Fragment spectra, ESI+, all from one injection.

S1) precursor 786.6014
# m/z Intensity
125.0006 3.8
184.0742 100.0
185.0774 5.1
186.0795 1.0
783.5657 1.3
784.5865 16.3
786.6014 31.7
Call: [M+H]+ of PC 36:2, C44H84NO8P (rule-based lipid annotation). Only the total of carbons and double bonds is known. Elutes at 10.4 min.

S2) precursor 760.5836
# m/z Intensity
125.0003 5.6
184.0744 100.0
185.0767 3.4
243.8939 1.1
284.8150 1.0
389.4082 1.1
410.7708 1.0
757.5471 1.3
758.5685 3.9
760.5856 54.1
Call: phosphatidylcholine; PC 34:1; C42H82NO8P; [M+H]+. Elutes at 8.2 min.

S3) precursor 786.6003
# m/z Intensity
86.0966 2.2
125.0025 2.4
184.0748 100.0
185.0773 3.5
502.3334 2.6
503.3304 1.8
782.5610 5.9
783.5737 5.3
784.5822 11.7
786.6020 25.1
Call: Fragments are those of a phosphatidylcholine. Mass fits PC 36:2, C44H84NO8P, as [M+H]+. Sum composition; the individual chains are not resolved. Elutes at 9.4 min.

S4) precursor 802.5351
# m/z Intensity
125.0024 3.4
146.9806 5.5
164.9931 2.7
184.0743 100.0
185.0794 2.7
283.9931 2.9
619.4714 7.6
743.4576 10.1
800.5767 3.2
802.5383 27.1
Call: The ion is C44H78NNaO8P+. Likely class: Glycerophospholipids. Elutes at 11.3 min.

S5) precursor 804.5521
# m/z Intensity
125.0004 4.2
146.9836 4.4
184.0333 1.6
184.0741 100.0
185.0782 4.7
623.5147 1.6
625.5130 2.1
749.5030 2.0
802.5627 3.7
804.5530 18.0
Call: [M+H]+ of PC 38:7, C46H78NO8P. Elutes at 10.4 min.

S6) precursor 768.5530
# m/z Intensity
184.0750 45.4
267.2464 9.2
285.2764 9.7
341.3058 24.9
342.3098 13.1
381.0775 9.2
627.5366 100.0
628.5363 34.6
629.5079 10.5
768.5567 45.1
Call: The ion is C43H79NO8P+. Likely class: Glycerophospholipids. Elutes at 7.8 min.

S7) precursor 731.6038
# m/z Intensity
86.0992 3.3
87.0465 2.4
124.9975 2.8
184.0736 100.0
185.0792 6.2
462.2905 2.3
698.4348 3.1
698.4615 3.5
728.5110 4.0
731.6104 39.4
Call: [M+H]+ of SM 36:1;O2, C41H83N2O6P (rule-based lipid annotation). Only the total of carbons and double bonds is known. Elutes at 9.6 min.

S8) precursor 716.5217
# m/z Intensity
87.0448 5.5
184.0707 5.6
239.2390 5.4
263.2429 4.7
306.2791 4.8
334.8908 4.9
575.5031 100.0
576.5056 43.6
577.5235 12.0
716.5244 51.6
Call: The ion is C39H75NO8P+. Likely class: Glycerophospholipids. Elutes at 11.6 min.

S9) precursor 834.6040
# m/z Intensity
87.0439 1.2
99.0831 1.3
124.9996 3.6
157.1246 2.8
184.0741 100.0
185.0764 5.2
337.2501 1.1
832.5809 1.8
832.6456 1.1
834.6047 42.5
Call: Lipid: PC 40:6 (C48H84NO8P, [M+H]+). Sum composition; the individual chains are not resolved. Elutes at 12.1 min.

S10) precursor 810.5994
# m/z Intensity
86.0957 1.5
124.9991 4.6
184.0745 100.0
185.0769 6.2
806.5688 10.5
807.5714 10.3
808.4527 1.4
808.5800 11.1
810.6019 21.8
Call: Level 3: PC 38:4 | C46H84NO8P | [M+H]+. Elutes at 8.3 min.

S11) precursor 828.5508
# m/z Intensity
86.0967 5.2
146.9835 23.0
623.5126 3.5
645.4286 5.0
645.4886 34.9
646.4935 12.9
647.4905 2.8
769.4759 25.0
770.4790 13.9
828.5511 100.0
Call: The ion is C46H80NNaO8P+. Likely class: Glycerophospholipids. Elutes at 13.8 min.

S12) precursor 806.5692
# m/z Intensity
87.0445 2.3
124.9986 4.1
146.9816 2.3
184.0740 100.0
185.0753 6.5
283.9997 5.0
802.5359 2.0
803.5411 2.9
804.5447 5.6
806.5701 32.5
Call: C46H81NO8P+; most likely C46H80NO8P as [M+H]+. No structure assigned. Likely class: Glycerophospholipids. Elutes at 11.1 min.

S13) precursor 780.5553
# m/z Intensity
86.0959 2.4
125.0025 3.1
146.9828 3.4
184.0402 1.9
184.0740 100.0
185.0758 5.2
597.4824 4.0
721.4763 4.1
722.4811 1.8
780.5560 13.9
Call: C44H79NO8P+; most likely C44H78NO8P as [M+H]+. No structure assigned. Likely class: Glycerophospholipids. Elutes at 9.9 min.

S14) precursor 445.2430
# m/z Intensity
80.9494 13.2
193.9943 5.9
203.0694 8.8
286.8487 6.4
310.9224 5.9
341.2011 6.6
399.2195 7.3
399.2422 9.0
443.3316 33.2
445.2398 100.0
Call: Unknown. Elutes at 12.4 min.

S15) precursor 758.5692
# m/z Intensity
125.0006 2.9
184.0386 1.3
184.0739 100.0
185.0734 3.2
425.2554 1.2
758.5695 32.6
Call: phosphatidylcholine; PC 34:2; C42H80NO8P; [M+H]+. Only the total of carbons and double bonds is known. Elutes at 8.9 min.

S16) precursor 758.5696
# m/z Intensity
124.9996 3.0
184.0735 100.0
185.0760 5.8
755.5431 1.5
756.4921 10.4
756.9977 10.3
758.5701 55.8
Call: [M+H]+ of PC 34:2, C42H80NO8P (rule-based lipid annotation). Only the total of carbons and double bonds is known. Elutes at 10.4 min.

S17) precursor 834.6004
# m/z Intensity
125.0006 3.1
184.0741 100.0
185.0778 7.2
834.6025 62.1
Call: [M+H]+ of PC 40:6, C48H84NO8P. Elutes at 10.9 min.

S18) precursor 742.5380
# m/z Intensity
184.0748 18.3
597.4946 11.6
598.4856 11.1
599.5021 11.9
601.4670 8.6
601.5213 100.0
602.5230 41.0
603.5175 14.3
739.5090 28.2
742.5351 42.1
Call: The ion is C41H77NO8P+. Likely class: Glycerophospholipids. Elutes at 11.8 min.

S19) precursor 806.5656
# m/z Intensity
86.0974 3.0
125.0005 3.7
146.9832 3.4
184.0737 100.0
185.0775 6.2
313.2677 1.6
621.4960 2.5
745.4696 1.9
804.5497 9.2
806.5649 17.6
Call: C46H81NO8P+; most likely C46H80NO8P as [M+H]+. No structure assigned. Likely class: Glycerophospholipids. Elutes at 8.4 min.

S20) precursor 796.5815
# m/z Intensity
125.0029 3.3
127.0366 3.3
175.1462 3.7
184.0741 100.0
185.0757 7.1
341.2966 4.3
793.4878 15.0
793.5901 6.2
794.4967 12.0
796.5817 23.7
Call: The ion is C45H83NO8P+. Likely class: Glycerophospholipids. Elutes at 10.3 min.

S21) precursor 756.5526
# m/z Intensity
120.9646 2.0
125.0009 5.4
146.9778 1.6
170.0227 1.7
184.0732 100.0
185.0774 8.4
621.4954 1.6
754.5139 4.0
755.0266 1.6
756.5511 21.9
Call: phosphatidylcholine; PC 34:3; C42H78NO8P; [M+H]+. Sum composition; the individual chains are not resolved. Elutes at 11.3 min.

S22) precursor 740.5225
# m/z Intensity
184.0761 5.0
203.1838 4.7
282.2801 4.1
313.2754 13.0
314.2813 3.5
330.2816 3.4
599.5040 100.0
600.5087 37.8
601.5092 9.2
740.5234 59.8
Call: [M+H]+ of PE 36:4, C41H74NO8P (rule-based lipid annotation). Elutes at 11.1 min.

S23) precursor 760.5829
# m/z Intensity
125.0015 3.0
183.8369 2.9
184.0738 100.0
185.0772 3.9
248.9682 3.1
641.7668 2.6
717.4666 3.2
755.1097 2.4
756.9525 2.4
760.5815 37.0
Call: [M+H]+ of PC 34:1, C42H82NO8P (rule-based lipid annotation). Sum composition; the individual chains are not resolved. Elutes at 7.7 min.

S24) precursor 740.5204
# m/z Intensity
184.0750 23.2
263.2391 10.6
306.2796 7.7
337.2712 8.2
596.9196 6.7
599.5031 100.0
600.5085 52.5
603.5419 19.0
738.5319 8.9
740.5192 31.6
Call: The ion is C41H75NO8P+. Likely class: Glycerophospholipids. Elutes at 10.6 min.

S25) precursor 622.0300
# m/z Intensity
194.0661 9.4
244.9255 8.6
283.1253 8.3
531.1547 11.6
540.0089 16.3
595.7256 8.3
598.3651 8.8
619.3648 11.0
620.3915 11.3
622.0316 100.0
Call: Unknown. Elutes at 7.3 min.

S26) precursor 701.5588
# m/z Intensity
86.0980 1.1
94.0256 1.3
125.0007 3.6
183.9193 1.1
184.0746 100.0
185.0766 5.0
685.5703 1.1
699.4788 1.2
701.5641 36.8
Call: SM 34:2;O2, C39H77N2O6P, [M+H]+; sphingomyelin by its class-specific fragments. Elutes at 9.2 min.

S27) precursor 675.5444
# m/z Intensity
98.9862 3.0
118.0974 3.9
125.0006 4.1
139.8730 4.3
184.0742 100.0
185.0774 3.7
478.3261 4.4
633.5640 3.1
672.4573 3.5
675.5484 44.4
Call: sphingomyelin; SM 32:1;O2; C37H75N2O6P; [M+H]+. Sum composition; the individual chains are not resolved. Elutes at 8.9 min.

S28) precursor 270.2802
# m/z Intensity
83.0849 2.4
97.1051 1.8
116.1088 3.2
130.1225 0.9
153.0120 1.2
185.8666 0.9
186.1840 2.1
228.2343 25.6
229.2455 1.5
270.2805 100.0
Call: C17H36NO+; most likely C17H35NO as [M+H]+. No structure assigned. Elutes at 6.7 min.
Candidates for C17H35NO [M+H]+, with the chance of each: N-propyltetradecanamide, CCCCCCCCCCCCCC(=O)NCCC, p=0.16; other, p=0.84

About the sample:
Organism or sample type: Mus musculus
MS platform: Bruker impact HD (Q-TOF)
Preparation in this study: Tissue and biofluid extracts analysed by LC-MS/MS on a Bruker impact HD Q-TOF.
Sample metadata: time: embryonic day 17.5; material: serum; treatment: poly(I:C) (maternal immune stimulation)
Title: Maternal and fetal metabolites during MIA (mouse) E17.5
Accession: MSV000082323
